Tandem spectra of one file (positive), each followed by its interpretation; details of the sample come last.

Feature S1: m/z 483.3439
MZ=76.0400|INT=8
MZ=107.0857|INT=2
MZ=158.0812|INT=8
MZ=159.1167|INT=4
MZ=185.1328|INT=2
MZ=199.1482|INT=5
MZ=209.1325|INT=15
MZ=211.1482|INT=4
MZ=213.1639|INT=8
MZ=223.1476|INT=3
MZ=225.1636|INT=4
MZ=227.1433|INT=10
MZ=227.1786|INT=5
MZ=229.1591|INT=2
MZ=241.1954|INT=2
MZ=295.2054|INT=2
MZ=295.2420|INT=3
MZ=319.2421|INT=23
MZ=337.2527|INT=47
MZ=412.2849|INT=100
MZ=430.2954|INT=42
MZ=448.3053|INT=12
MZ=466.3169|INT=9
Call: Formula C26H43NO6, ion [M+NH4]+. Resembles glycocholic acid (CC(CCC(=O)NCC(=O)O)C1CCC2C3C(O)CC4CC(O)CCC4(C)C3CC(O)C12C) but not peak for peak; possibly an isomer. Compound class: Steroids and steroid derivatives. Retention 323 s.
Peaks:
- 76.0400: C2H6NO2+
- 107.0857: C8H11+
- 158.0812: C7H12NO3+
- 159.1167: C12H15+
- 185.1328: C14H17+
- 199.1482: C15H19+
- 209.1325: C16H17+
- 211.1482: C16H19+
- 213.1639: C16H21+
- 223.1476: C17H19+
- 225.1636: C17H21+
- 227.1433: C16H19O+
- 229.1591: C16H21O+
- 241.1954: C18H25+
- 319.2421: C24H31+
- 337.2527: C24H33O+
- 412.2849: C26H38NO3+ (loss of H9NO3)
- 430.2954: C26H40NO4+ (loss of 2 H2O + NH3)

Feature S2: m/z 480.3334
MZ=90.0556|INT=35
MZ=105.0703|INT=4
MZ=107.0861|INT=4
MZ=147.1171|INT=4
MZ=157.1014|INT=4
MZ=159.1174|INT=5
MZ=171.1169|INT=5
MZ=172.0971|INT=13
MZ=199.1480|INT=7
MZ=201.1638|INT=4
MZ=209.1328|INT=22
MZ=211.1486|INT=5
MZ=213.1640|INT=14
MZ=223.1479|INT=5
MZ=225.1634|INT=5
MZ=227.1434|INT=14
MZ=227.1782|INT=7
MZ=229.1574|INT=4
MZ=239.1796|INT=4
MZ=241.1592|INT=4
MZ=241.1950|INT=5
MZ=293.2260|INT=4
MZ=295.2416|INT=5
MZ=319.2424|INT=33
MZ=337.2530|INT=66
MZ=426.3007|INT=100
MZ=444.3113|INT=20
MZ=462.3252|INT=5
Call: Putatively Ala-CA (C27H45NO6, [M+H]+): CC(NC(=O)CCC(C)C1CCC2C3C(O)CC4CC(O)CCC4(C)C3CC(O)C12C)C(=O)O. Retention 333 s.
Peaks:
- 90.0556: C3H8NO2+
- 105.0703: C8H9+
- 107.0861: C8H11+
- 147.1171: C11H15+
- 157.1014: C12H13+
- 159.1174: C12H15+
- 171.1169: C13H15+
- 172.0971: C8H14NO3+ (*C(C)CCC(=O)NC(C)C(=O)O)
- 199.1480: C15H19+
- 209.1328: C16H17+
- 211.1486: C16H19+
- 213.1640: C16H21+
- 223.1479: C17H19+
- 225.1634: C17H21+
- 227.1434: C16H19O+
- 239.1796: C18H23+
- 241.1592: C17H21O+
- 241.1950: C18H25+
- 319.2424: C24H31+
- 337.2530: C24H33O+
- 426.3007: C27H40NO3+ (loss of 3 H2O)
- 444.3113: C27H42NO4+ (loss of 2 H2O)

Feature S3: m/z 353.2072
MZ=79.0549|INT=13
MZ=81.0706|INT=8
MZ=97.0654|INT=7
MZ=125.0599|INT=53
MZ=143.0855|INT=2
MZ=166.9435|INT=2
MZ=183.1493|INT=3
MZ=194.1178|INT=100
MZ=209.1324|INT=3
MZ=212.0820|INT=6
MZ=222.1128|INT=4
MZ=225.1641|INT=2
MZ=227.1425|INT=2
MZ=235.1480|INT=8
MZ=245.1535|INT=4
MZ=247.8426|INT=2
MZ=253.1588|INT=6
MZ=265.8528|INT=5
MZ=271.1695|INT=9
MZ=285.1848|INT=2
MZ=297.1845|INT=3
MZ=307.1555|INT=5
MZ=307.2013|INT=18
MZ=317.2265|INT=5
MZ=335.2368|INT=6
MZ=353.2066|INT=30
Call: Ion C18H29N2O5+, likely [M+H]+ of C18H28N2O5; structure open. Likely class: Carboxylic acids and derivatives. Retention 334 s.
Peaks:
- 79.0549: C6H7+
- 81.0706: C6H9+
- 97.0654: C6H9O+
- 125.0599: C7H9O2+
- 194.1178: C11H16NO2+
- 307.1555: C17H23O5+ (loss of CH6N2)
- 307.2013: C17H27N2O3+ (loss of CH2O2)
- 353.2066: precursor

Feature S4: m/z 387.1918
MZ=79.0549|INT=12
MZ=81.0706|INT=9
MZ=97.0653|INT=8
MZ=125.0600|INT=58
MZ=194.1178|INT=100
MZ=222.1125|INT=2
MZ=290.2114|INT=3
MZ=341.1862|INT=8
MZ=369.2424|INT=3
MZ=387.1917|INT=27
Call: Ion C21H27N2O5+, likely [M+H]+ of C21H26N2O5; structure open. Likely class: Carboxylic acids and derivatives. Retention 338 s.
Peaks:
- 79.0549: C6H7+
- 81.0706: C6H9+
- 97.0653: C6H9O+
- 125.0600: C7H9O2+
- 194.1178: C11H16NO2+
- 341.1862: C20H25N2O3+ (loss of CH2O2)
- 387.1917: precursor

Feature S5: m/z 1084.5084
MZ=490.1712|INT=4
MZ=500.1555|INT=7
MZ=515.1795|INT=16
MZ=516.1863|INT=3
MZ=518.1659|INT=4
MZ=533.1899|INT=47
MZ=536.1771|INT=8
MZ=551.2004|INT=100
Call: Unknown. Retention 354 s.

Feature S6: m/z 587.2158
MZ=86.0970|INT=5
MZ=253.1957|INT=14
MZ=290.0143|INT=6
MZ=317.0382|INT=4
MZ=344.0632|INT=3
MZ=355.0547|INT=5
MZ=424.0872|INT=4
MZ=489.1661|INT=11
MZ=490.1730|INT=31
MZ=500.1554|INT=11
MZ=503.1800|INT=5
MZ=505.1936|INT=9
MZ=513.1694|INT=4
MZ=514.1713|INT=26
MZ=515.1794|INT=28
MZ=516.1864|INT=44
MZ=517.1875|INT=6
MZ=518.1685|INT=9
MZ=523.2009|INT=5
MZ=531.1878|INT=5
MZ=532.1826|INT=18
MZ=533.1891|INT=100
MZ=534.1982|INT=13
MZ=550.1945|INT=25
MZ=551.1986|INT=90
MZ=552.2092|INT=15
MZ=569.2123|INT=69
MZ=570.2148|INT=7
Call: No confident match or formula. Retention 355 s.

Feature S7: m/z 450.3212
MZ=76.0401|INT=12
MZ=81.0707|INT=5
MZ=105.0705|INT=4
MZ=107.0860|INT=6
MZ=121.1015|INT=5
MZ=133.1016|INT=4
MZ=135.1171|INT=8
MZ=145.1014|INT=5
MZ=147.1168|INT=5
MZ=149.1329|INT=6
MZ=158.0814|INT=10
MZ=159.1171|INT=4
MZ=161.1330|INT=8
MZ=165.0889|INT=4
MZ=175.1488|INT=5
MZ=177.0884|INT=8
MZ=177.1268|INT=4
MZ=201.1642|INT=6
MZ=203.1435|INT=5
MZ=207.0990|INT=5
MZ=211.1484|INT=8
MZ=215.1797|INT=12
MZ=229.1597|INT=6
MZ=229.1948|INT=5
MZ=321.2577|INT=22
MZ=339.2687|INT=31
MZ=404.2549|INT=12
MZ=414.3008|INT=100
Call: [M+H]+ of C26H43NO5: Glycoursodeoxycholic acid, CC(CCC(=O)NCC(=O)O)C1CCC2C3C(O)CC4CC(O)CCC4(C)C3CCC12C, or an isomer much like it. Likely class: Steroids and steroid derivatives. Retention 369 s.
Candidates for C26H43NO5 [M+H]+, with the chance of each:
- glycodeoxycholic acid, CC(CCC(=O)NCC(=O)O)C1CCC2C3CCC4CC(O)CCC4(C)C3CC(O)C12C: 30%
- Glycoursodeoxycholic acid, CC(CCC(=O)NCC(=O)O)C1CCC2C3C(O)CC4CC(O)CCC4(C)C3CCC12C: 11%
- not listed: 59%
Peaks:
- 76.0401: C2H6NO2+
- 81.0707: C6H9+
- 105.0705: C8H9+
- 107.0860: C8H11+
- 121.1015: C9H13+
- 133.1016: C10H13+
- 135.1171: C10H15+
- 145.1014: C11H13+
- 147.1168: C11H15+
- 149.1329: C11H17+
- 158.0814: C7H12NO3+
- 159.1171: C12H15+
- 161.1330: C12H17+
- 175.1488: C13H19+
- 177.1268: C12H17O+
- 201.1642: C15H21+
- 203.1435: C14H19O+
- 211.1484: C16H19+
- 215.1797: C16H23+
- 229.1597: C16H21O+
- 229.1948: C17H25+
- 321.2577: C24H33+
- 339.2687: C24H35O+
- 404.2549: C24H36O5+•
- 414.3008: C26H40NO3+ (loss of 2 H2O)

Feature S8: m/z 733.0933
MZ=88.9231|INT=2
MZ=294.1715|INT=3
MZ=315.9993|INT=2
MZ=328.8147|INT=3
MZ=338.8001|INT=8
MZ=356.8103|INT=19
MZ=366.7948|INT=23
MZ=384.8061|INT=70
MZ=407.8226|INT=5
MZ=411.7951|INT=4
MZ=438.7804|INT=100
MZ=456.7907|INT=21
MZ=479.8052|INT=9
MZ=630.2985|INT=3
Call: Unknown. Retention 445 s.

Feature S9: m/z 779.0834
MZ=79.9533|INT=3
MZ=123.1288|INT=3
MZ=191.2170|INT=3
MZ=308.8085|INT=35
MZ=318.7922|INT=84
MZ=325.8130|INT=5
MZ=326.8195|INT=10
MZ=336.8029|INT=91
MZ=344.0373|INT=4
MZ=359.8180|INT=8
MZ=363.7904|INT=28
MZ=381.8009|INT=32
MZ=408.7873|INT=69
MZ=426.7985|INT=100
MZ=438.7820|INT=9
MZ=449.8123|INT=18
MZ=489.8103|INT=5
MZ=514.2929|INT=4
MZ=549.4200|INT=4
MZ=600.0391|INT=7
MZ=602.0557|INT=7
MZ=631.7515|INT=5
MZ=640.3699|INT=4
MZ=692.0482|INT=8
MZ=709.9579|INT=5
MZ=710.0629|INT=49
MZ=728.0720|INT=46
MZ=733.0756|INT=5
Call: No confident match or formula. Retention 461 s.

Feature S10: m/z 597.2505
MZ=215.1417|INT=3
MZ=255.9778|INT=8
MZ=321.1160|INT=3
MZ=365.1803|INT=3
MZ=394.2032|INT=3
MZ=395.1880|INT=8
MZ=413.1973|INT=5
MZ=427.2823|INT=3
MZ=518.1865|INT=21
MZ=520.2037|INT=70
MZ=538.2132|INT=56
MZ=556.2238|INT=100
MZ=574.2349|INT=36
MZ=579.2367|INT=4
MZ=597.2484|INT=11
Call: No confident match or formula. Retention 528 s.

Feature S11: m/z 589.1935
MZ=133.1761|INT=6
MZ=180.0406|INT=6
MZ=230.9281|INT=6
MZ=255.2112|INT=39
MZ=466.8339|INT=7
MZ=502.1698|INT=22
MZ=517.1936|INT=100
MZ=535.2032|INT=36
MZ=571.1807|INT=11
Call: Unknown. Retention 531 s.

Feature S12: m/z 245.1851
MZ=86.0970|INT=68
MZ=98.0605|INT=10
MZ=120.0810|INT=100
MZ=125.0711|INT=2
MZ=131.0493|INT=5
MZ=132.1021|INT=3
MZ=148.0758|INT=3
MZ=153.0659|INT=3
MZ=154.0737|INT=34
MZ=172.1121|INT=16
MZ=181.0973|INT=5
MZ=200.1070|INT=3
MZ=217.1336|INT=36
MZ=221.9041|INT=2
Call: Ion C12H25N2O3+, likely [M+H]+ of C12H24N2O3; structure open. Likely class: Carboxylic acids and derivatives. Retention 666 s.
Candidates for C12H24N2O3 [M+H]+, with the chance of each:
- Leucylleucine, CC(C)CC(N)C(=O)NC(CC(C)C)C(=O)O: 30%
- H-Leu-Ile-OH, CCC(C)C(NC(=O)C(N)CC(C)C)C(=O)O: 5%
- Isoleucylisoleucine, CCC(C)C(N)C(=O)NC(C(=O)O)C(C)CC: 3%
- H-Ile-Leu-OH, CCC(C)C(N)C(=O)NC(CC(C)C)C(=O)O: 3%
- not listed: 59%
Peaks:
- 86.0970: C5H12N+
- 98.0605: C5H8NO+
- 120.0810: C8H10N+
- 131.0493: C9H7O+

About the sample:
Organism: Alteromonas
Acquired on: Q Exactive
Medium: iron-supplemented medium
Extract: PPL SPE, not acidified
Genotype: wild type
Method: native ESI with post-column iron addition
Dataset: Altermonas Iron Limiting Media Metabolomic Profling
